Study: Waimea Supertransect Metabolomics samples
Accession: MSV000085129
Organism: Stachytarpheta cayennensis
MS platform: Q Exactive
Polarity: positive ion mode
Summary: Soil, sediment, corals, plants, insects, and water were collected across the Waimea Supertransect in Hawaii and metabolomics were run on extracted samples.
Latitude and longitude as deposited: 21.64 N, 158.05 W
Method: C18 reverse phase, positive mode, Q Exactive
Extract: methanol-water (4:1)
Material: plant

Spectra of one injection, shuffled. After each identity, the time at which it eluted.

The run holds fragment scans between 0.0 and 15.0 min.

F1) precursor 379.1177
major | 347.0912 [C21H15O5+ (CH4O lost)],379.1174 [C22H19O6+ precursor]
moderate | 259.0750 [C18H11O2+],287.0701 [C19H11O3+ (C3H8O3 lost)],315.0650 [C20H11O4+ (C2H8O2 lost)],319.0961 [C20H15O4+ (C2H4O2 lost)]
minor | 219.1159,231.0801 [C17H11O+],247.1113 [C18H15O+],260.0830,263.1064 [C18H15O2+],277.0867,288.0779,291.1011,303.1020 [C20H15O3+ (C2H4O3 lost)]
Identity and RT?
Composition C22H19O6+; not identified further. Retention time: 5.4 min.

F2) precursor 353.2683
major | 81.0705 [C6H9+],95.0860 [C7H11+],109.1015 [C8H13+],261.2212 [C18H29O+ (C3H8O3 lost)]
moderate | 79.0547 [C6H7+],91.0546 [C7H7+],93.0704 [C7H9+],105.0703 [C8H9+],107.0859 [C8H11+],119.0858 [C9H11+],121.1013 [C9H13+],123.1170 [C9H15+],131.0858 [C10H11+],133.1014 [C10H13+],135.1169 [C10H15+],145.1013 [C11H13+],147.1165 [C11H15+],149.1324 [C11H17+],159.1166 [C12H15+],161.1321 [C12H17+],163.1482 [C12H19+],173.1326 [C13H17+],187.1481 [C14H19+],243.2103 [C18H27+],335.2564,353.2672 [C21H37O4+ precursor]
minor | 117.0703 [C9H9+],137.1325 [C10H17+]
Identity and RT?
Composition C21H37O4+; not identified further. Likely class: Fatty Acyls. Retention time: 5.6 min.

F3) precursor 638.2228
major | 177.0546 [C10H9O3+],191.0703 [C11H11O3+],209.0808 [C11H13O4+]
moderate | 149.0597 [C9H9O2+],207.0652 [C11H11O4+],365.1019 [C21H17O6+]
minor | 159.0441 [C10H7O2+],175.0389 [C10H7O3+],179.0703,193.0496,277.0857,289.0859 [C19H13O3+],305.0804,333.0759 [C20H13O5+],337.1069 [C20H17O5+],347.0917,397.1281 [C22H21O7+]
What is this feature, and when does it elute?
C33H36NO12+; most likely C33H32O12 as [M+NH4]+. No structure assigned. Retention time: 5.1 min.

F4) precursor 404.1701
major | 149.0597 [C9H9O2+],207.0651 [C11H11O4+]
moderate | 147.0440 [C9H7O2+],175.0389 [C10H7O3+],193.0495 [C10H9O4+]
minor | 93.0703 [C7H9+],121.0650 [C8H9O+],165.0546 [C9H9O3+],181.0858 [C10H13O3+]
Which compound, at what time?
Composition C21H26NO7+; not identified further. Retention time: 5.0 min.

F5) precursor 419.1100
major | 375.1202 [C21H20NaO5+ (CO2 lost)],419.1099 [C22H20NaO7+ precursor]
moderate | 387.0833,401.0993 [C22H18NaO6+ (H2O lost)]
minor | 90.9771,117.9029,146.1586,175.1084,189.0547 [C11H9O3+],199.8421,232.0998,315.0967,324.9095,327.0621,383.0334
What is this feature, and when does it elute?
C22H20NaO7+; most likely C22H20O7 as [M+Na]+. No structure assigned. Retention time: 5.4 min.

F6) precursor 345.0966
major | 229.0858 [C14H13O3+],245.0807 [C14H13O4+],257.0805 [C15H13O4+ (C3H4O3 lost)],303.0861 [C16H15O6+ (C2H2O lost)]
moderate | 215.0703 [C13H11O3+],225.0545 [C14H9O3+],285.0753 [C16H13O5+ (C2H4O2 lost)],331.0812 [C17H15O7+ (CH2 lost)]
minor | 141.0700,169.0648 [C12H9O+],173.0599 [C11H9O2+],197.0602 [C13H9O2+],211.0751 [C14H11O2+],213.0911 [C14H13O2+],214.0623,237.0547 [C15H9O3+],239.0706 [C15H11O3+],241.0863 [C15H13O3+],242.0572,243.0645,253.0498 [C15H9O4+ (C3H8O3 lost)],254.0577,267.0655 [C16H11O4+ (C2H6O3 lost)],271.0601 [C15H11O5+ (C3H6O2 lost)],272.0675,313.0700
Annotation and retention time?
C18H17O7+; most likely C18H16O7 as [M+H]+. No structure assigned. Retention time: 4.9 min.
Structure candidates for C18H16O7 [M+H]+, most likely first: 10% Trypacidin, COC(=O)C1=CC(=O)C=C(OC)C12Oc1cc(C)cc(OC)c1C2=O | 5% COC(=O)C12Oc3cc(C)cc(O)c3C(=O)C1=CC=CC2OC(C)=O | 3% COC(=O)c1c(O)cc2c(c1C)Oc1cc(OC)cc(C)c1C(=O)O2 (in silico) | 82% not listed

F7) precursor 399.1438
major | 149.0597 [C9H9O2+],177.0547 [C10H9O3+],191.0703 [C11H11O3+]
moderate | 121.0648 [C8H9O+],159.0441 [C10H7O2+],209.0809 [C11H13O4+],251.1066 [C17H15O2+],279.1017 [C18H15O3+],295.0957,307.0602,307.0969 [C19H15O4+ (C3H8O3 lost)],321.1125 [C20H17O4+ (C2H6O3 lost)],339.1216,349.1073 [C21H17O5+ (CH6O2 lost)],367.1177 [C21H19O6+ (CH4O lost)]
minor | 93.0703 [C7H9+],193.0497 [C10H9O4+],205.0497 [C11H9O4+],206.0572,233.0968 [C17H13O+],235.0758 [C16H11O2+],261.0907 [C18H13O2+],263.0706 [C17H11O3+],289.0859 [C19H13O3+],291.0653,323.0926 [C19H15O5+ (C3H8O2 lost)],335.0911 [C20H15O5+ (C2H8O2 lost)],349.0696
Which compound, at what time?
Best ion formula, uncertain: C22H23O7+. Retention time: 4.9 min.

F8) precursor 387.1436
major | 207.0652 [C11H11O4+]
moderate | 147.0441 [C9H7O2+],149.0596 [C9H9O2+],175.0389 [C10H7O3+],193.0496 [C10H9O4+]
minor | 121.0650 [C8H9O+],165.0547 [C9H9O3+],179.0697,181.0864 [C10H13O3+],223.1114,249.0903,251.1066 [C17H15O2+],267.1015 [C17H15O3+],277.0862 [C18H13O3+],281.1169,295.0964 [C18H15O4+ (C3H8O3 lost)],309.1113,355.1172
What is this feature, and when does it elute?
C21H23O7+; most likely C21H22O7 as [M+H]+. No structure assigned. Retention time: 4.9 min.

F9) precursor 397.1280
major | 191.0702 [C11H11O3+],365.1018 [C21H17O6+ (CH4O lost)]
moderate | 159.0441 [C10H7O2+],189.0545 [C11H9O3+],207.0645,277.0853,305.0806 [C19H13O4+ (C3H8O3 lost)],321.1118 [C20H17O4+ (C2H4O3 lost)],333.0754 [C20H13O5+ (C2H8O2 lost)],337.1065,347.0904
minor | 175.0393 [C10H7O3+],190.0626,193.0497 [C10H9O4+],221.0960 [C16H13O+],231.0805,233.0966 [C17H13O+],249.0907 [C17H13O2+],259.0759,261.0905,287.0703 [C19H11O3+],289.0859 [C19H13O3+],291.1016,297.1114,315.0657,319.0965 [C20H15O4+ (C2H6O3 lost)],320.1049
What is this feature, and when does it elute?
Composition C22H21O7+; not identified further. Retention time: 5.5 min.
Structure candidates for C22H20O7 [M+H]+, most likely first: 13% Preussomerin YT2, COC1CCC23Oc4cccc5c4C(Oc4ccc(O)c1c42)(O3)C(OC)CC5=O | 3% COC(=O)C1=COC2OC3C(=Cc4ccc(C)c(OC)c4)C(=O)OC34C=CC1C24 | 84% not listed

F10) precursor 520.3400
major | 104.1074 [C5H14NO+],184.0733 [C5H15NO4P+]
moderate | 86.0971 [C5H12N+],520.3410 [C26H51NO7P+ precursor]
minor | 125.0000 [C2H6O4P+],502.3292 [C26H49NO6P+ (H2O lost)]
Which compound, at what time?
[M+H]+ of LPC 18:2, C26H50NO7P (rule-based lipid annotation). The chain is known only by its carbons and double bonds. Retention time: 5.6 min.

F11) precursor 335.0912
major | 219.0804 [C16H11O+],247.0752 [C17H11O2+ (C3H4O3 lost)],275.0700 [C18H11O3+ (C2H4O2 lost)],335.0911 [C20H15O5+ precursor]
moderate | 191.0855 [C15H11+],207.0803 [C15H11O+],279.1013 [C18H15O3+ (C2O2 lost)],293.0803,307.0963 [C19H15O4+ (CO lost)]
minor | 179.0856,189.0699 [C15H9+],190.0777,203.0855,218.0722,220.0878,223.0751 [C15H11O2+],237.0907 [C16H13O2+ (C4H2O3 lost)],248.0836,251.1063 [C17H15O2+ (C3O3 lost)],263.0703,265.0853,267.1012,303.0651 [C19H11O4+ (CH4O lost)]
Annotation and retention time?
Composition C20H15O5+; not identified further. Retention time: 5.5 min.

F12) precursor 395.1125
major | 275.0700 [C18H11O3+],303.0648 [C19H11O4+ (C3H8O3 lost)],307.0961 [C19H15O4+ (C3H4O3 lost)],335.0911 [C20H15O5+ (C2H4O2 lost)]
moderate | 219.0804 [C16H11O+],247.0751 [C17H11O2+],331.0599 [C20H11O5+ (C2H8O2 lost)],363.0862 [C21H15O6+ (CH4O lost)]
minor | 191.0853 [C15H11+],203.0699,235.1112,251.1063,276.0781,279.1009,293.0805 [C18H13O4+],321.0752,323.1275 [C20H19O4+ (C2O3 lost)],367.1175 [C21H19O6+ (CO lost)],395.1126 [C22H19O7+ precursor]
What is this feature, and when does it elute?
Composition C22H19O7+; not identified further. Retention time: 4.9 min.

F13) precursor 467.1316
major | 198.0287 [C10H7NaO3+•],379.1514 [C21H24NaO5+ (C2O4 lost)],391.1149 [C21H20NaO6+ (C2H4O3 lost)],423.1411 [C22H24NaO7+ (CO2 lost)],435.1048 [C22H20NaO8+ (CH4O lost)],467.1318 [C23H24NaO9+ precursor]
minor | 202.0599,229.0467,257.0417 [C12H10NaO5+],271.0570,272.0653,313.0680 [C15H14NaO6+],347.1251 [C20H20NaO4+],359.0893,403.0790,407.1116,439.1382 [C22H24NaO8+ (CO lost)]
Identity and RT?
C23H24NaO9+; most likely C23H24O9 as [M+Na]+. No structure assigned. Retention time: 4.9 min.

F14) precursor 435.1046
major | 228.0391 [C11H9NaO4+•],229.0470 [C11H10NaO4+]
moderate | 230.0548 [C11H11NaO4+•],231.0627 [C11H12NaO4+],298.1154,326.1102,354.1052,435.1046 [C22H20NaO8+ precursor]
minor | 161.0596 [C10H9O2+],162.0628,227.0316 [C11H8NaO4+],238.0943,252.0743,265.0857,266.0889,284.1003,294.0835,297.1116,308.1008,312.0952,325.1048,358.1357,368.1209,386.1317,391.1149 [C21H20NaO6+ (CO2 lost)]
Annotation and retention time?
Composition C22H20NaO8+; not identified further. Possibly formed in the source. Retention time: 5.0 min.

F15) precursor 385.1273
major | 307.0964 [C19H15O4+ (C2H6O3 lost)],385.1280 [C21H21O7+ precursor]
moderate | 265.0858 [C17H13O3+],323.0907,325.1065
minor | 147.0441 [C9H7O2+],153.0547 [C8H9O3+],235.0754 [C16H11O2+],236.0825,237.0910 [C16H13O2+],247.0753 [C17H11O2+],249.0901,251.0691,253.0866 [C16H13O3+],263.0703 [C17H11O3+],264.0775,267.1015 [C17H15O3+],275.0716 [C18H11O3+],277.0853,278.0943,279.1017 [C18H15O3+],293.0818 [C18H13O4+ (C3H8O3 lost)],295.0962 [C18H15O4+ (C3H6O3 lost)],297.1124 [C18H17O4+ (C3H4O3 lost)],309.1116,335.0908,339.1219,353.1012
Identity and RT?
Composition C21H21O7+; not identified further. Retention time: 4.8 min.

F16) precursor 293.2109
major | 275.2003 [C18H27O2+ (H2O lost)]
moderate | 81.0705 [C6H9+],93.0704 [C7H9+],105.0702 [C8H9+],131.0856 [C10H11+],133.1012 [C10H13+],145.1011 [C11H13+],147.1168 [C11H15+],257.1897 [C18H25O+ (2 H2O lost)],293.2107 [C18H29O3+ precursor]
minor | 79.0548 [C6H7+],91.0547 [C7H7+],95.0860 [C7H11+],107.0859 [C8H11+],109.0651 [C7H9O+],109.1015 [C8H13+],119.0858 [C9H11+],121.0650 [C8H9O+],121.1014 [C9H13+],135.1168 [C10H15+],149.0961 [C10H13O+],151.1117 [C10H15O+],159.1167 [C12H15+],163.1116 [C11H15O+],173.1324 [C13H17+],191.1431,219.1379 [C14H19O2+ (C4H10O lost)],239.1793 [C18H23+ (3 H2O lost)]
What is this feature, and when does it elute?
C18H29O3+; most likely C18H28O3 as [M+H]+. No structure assigned. Retention time: 5.6 min.
Structure candidates for C18H28O3 [M+H]+, most likely first: 8% 10-OPDA, CCC=CCC1C=CC(=O)C1CCCCCCCC(=O)O | 8% 8-[3-oxo-2-[(E)-pent-2-enyl]cyclopenten-1-yl]octanoic acid, CCC=CCC1=C(CCCCCCCC(=O)O)CCC1=O | 84% not listed

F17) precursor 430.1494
major | 207.0651 [C11H11O4+]
moderate | 147.0440 [C9H7O2+],175.0389 [C10H7O3+],193.0495 [C10H9O4+]
minor | 165.0546,363.0860 [C21H15O6+ (CH9NO2 lost)],395.1122
What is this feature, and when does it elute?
Composition C22H24NO8+; not identified further. Retention time: 5.0 min.

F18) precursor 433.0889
major | 119.0858 [C9H11+],120.0891,433.0891 [C22H18NaO8+ precursor]
moderate | 135.0806 [C9H11O+],136.0840,228.0393 [C11H9NaO4+•]
minor | 107.0861 [C8H11+],108.0891,129.0543 [C6H9O3+],227.0318 [C11H8NaO4+],229.0753,351.1845,369.1949
Annotation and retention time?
C22H18NaO8+; most likely C22H18O8 as [M+Na]+. No structure assigned. Retention time: 5.4 min.

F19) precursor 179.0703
major | 91.0547 [C7H7+ (C3H4O3 lost)],119.0493 [C8H7O+ (C2H4O2 lost)],128.9509,147.0441 [C9H7O2+ (CH4O lost)],151.0755 [C9H11O2+ (CO lost)],165.0546 [C9H9O3+ (CH2 lost)],179.0704 [C10H11O3+ precursor]
moderate | 123.0805 [C8H11O+ (C2O2 lost)],136.0517 [C8H8O2+•],146.9611,164.0467 [C9H8O3+•]
minor | 79.0548 [C6H7+],88.9688,93.0703 [C7H9+ (C3H2O3 lost)],105.0706 [C8H9+ (C2H2O3 lost)],108.0573,109.0650 [C7H9O+ (C3H2O2 lost)],111.9842,119.0857,121.0649 [C8H9O+ (C2H2O2 lost)],155.9749,169.9777
Annotation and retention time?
Level 3: related to the [M+H-H2O]+ ion of IsoFerulic acid, COc1ccc(C=CC(=O)O)cc1O, with +H2 (+2.0157 Da). (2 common, 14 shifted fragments) That gives C10H11O3+. Likely change: two more hydrogens (a reduced form). Treat the relationship as a lead only. Retention time: 4.8 min.

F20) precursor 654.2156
major | 207.0651 [C11H11O4+]
moderate | 175.0389 [C10H7O3+],193.0496 [C10H9O4+]
minor | 147.0438 [C9H7O2+],363.0862 [C21H15O6+]
Annotation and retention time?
C33H36NO13+; most likely C33H32O13 as [M+NH4]+. No structure assigned. Retention time: 5.1 min.
